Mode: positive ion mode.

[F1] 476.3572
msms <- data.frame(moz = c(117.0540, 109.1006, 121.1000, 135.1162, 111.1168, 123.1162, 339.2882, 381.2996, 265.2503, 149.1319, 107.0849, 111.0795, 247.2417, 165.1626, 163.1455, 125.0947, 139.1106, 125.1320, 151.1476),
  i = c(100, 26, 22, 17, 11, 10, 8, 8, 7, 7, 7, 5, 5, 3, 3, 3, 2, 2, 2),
  ion = c("C5H9O3+", "C8H13+", "C9H13+", "C10H15+", "C8H15+", "C9H15+", "C21H39O3+", "C23H41O4+", "C18H33O+", "C11H17+", "C8H11+", "C7H11O+", "C18H31+", NA, NA, NA, NA, NA, NA))
Assignment: Likely formula C25H46O7 ([M+NH4]+, ion C25H50NO7+). Eluted at 1252 s.

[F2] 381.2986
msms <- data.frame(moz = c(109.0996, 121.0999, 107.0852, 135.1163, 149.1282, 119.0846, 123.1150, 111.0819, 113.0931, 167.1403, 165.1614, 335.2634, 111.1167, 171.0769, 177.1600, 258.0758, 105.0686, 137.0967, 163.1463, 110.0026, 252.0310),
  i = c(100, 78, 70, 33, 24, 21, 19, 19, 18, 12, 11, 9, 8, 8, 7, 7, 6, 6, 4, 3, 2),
  ion = c("C8H13+", "C9H13+", "C8H11+", "C10H15+", NA, "C9H11+", "C9H15+", NA, NA, NA, NA, NA, "C8H15+", NA, NA, NA, "C8H9+", NA, "C12H19+", NA, NA))
Assignment: Ion formula C23H41O4+; adduct and structure open. Eluted at 1254 s.

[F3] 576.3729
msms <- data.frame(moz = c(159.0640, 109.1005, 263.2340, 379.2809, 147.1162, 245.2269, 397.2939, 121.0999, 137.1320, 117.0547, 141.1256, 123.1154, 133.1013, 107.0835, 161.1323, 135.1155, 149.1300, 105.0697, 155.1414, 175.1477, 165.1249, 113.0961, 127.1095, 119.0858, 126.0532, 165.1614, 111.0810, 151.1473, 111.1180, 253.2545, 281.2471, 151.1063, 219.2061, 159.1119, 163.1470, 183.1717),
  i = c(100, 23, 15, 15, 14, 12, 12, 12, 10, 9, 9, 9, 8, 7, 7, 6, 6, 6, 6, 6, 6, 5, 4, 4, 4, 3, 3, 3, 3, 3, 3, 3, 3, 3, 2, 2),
  ion = c("C7H11O4+", "C8H13+", "C18H31O+", "C23H39O4+", "C11H15+", NA, "C23H41O5+", "C9H13+", "C10H17+", "C5H9O3+", "C9H17O+", "C9H15+", "C10H13+", NA, "C12H17+", "C10H15+", NA, "C8H9+", "C10H19O+", "C13H19+", NA, "C7H13O+", NA, NA, NA, NA, NA, NA, NA, NA, NA, NA, NA, NA, NA, NA))
Assignment: Likely formula C29H50O10 ([M+NH4]+, ion C29H54NO10+). Eluted at 1258 s.
Structure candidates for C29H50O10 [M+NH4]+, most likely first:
2,3-diacetyloxypropyl 9,10-diacetyloxyoctadecanoate, CCCCCCCCC(OC(C)=O)C(CCCCCCCC(=O)OCC(COC(C)=O)OC(C)=O)OC(C)=O (0.10)
1,3-diacetyloxypropan-2-yl 9,10-diacetyloxyoctadecanoate, CCCCCCCCC(OC(C)=O)C(CCCCCCCC(=O)OC(COC(C)=O)COC(C)=O)OC(C)=O (0.03)
other (0.87)

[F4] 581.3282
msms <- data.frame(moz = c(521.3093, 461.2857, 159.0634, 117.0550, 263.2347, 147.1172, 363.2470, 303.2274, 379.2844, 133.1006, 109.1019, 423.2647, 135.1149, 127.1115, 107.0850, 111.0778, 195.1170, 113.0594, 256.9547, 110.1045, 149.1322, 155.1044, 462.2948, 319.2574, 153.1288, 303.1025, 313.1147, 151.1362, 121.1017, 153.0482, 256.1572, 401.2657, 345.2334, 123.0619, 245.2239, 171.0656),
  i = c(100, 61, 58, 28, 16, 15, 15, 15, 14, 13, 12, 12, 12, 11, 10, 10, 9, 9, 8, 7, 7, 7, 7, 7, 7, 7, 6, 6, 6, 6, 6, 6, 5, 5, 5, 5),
  ion = c(NA, NA, "C7H11O4+", "C5H9O3+", NA, "C11H15+", "C20H36NaO4+", "C18H32NaO2+", "C23H39O4+", "C10H13+", NA, NA, NA, "C8H15O+", "C8H11+", "C5H12NaO+", "C15H15+", "C6H9O2+", NA, NA, "C11H17+", "C7H16NaO2+", NA, "C19H36NaO2+", NA, "C11H20NaO8+", NA, NA, NA, NA, NA, "C23H38NaO4+", NA, NA, NA, NA))
Assignment: Likely formula C29H50O10 ([M+Na]+, ion C29H50NaO10+). Another ion of the same compound would help confirm this. Eluted at 1259 s.

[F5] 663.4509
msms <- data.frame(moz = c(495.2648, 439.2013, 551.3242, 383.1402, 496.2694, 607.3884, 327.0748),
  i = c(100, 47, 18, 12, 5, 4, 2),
  ion = c("C30H40O4P+", "C26H32O4P+", "C34H48O4P+", "C22H24O4P+", NA, "C38H56O4P+", NA))
Assignment: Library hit: Tris(2,4-di-tert-butylphenyl)phosphate; C42H63O4P; [M+H]+; c1(OP(=O)(Oc2ccc(C(C)(C)C)cc2C(C)(C)C)Oc2ccc(C(C)(C)C)cc2C(C)(C)C)ccc(C(C)(C)C)cc1C(C)(C)C. Eluted at 1286 s.

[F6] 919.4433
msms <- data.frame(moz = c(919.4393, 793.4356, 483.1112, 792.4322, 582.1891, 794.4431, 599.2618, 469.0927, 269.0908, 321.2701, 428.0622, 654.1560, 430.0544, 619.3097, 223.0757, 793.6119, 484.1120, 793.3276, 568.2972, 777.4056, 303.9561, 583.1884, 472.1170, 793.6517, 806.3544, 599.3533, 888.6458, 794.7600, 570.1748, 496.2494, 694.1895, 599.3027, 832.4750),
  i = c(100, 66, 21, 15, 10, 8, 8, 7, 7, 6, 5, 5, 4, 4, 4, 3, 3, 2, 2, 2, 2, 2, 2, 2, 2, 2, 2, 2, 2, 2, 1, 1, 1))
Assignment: No confident match or formula. Eluted at 1375 s.

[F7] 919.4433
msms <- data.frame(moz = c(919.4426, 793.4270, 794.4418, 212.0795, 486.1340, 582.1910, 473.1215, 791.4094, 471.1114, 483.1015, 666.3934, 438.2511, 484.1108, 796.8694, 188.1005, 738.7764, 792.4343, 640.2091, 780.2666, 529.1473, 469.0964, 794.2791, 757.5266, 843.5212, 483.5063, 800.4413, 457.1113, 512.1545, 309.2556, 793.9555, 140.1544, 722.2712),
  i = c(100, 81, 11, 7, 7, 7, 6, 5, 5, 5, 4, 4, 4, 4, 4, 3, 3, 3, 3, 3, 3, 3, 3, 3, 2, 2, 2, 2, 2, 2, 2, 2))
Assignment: No annotation. Eluted at 1380 s.

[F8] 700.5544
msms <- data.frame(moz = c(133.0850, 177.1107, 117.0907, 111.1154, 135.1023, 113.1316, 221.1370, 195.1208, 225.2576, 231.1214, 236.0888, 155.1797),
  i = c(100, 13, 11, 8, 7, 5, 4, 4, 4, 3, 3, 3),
  ion = c("C6H13O3+", "C8H17O4+", "C6H13O2+", "C8H15+", NA, "C8H17+", "C10H21O5+", NA, NA, NA, NA, NA))
Assignment: Likely formula C36H74O11 ([M+NH4]+, ion C36H78NO11+). Eluted at 1423 s.
Structure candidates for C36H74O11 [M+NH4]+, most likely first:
CCCCCCCCCCCCCCCCOCCOCCOCCOCCOCCOCCOCCOCCOCCOCCO (0.50)
other (0.50)

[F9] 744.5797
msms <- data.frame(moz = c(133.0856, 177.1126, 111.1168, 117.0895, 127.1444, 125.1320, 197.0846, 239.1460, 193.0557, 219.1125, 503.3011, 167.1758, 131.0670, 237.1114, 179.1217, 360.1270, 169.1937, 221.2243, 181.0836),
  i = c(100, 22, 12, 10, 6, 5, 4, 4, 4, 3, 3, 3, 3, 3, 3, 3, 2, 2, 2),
  ion = c("C6H13O3+", "C11H15NO+•", "C8H15+", "C6H13O2+", NA, "C9H17+", NA, NA, NA, NA, NA, NA, NA, NA, NA, NA, NA, NA, NA))
Assignment: Ion formula C38H82NO12+; adduct and structure open. Eluted at 1424 s.

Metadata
Species named by the depositors: Environmental
Instrument: Agilent 6545 LC/Q-TOF
Medium: GAM medium
Treatment: CortisoneAcetate
Project: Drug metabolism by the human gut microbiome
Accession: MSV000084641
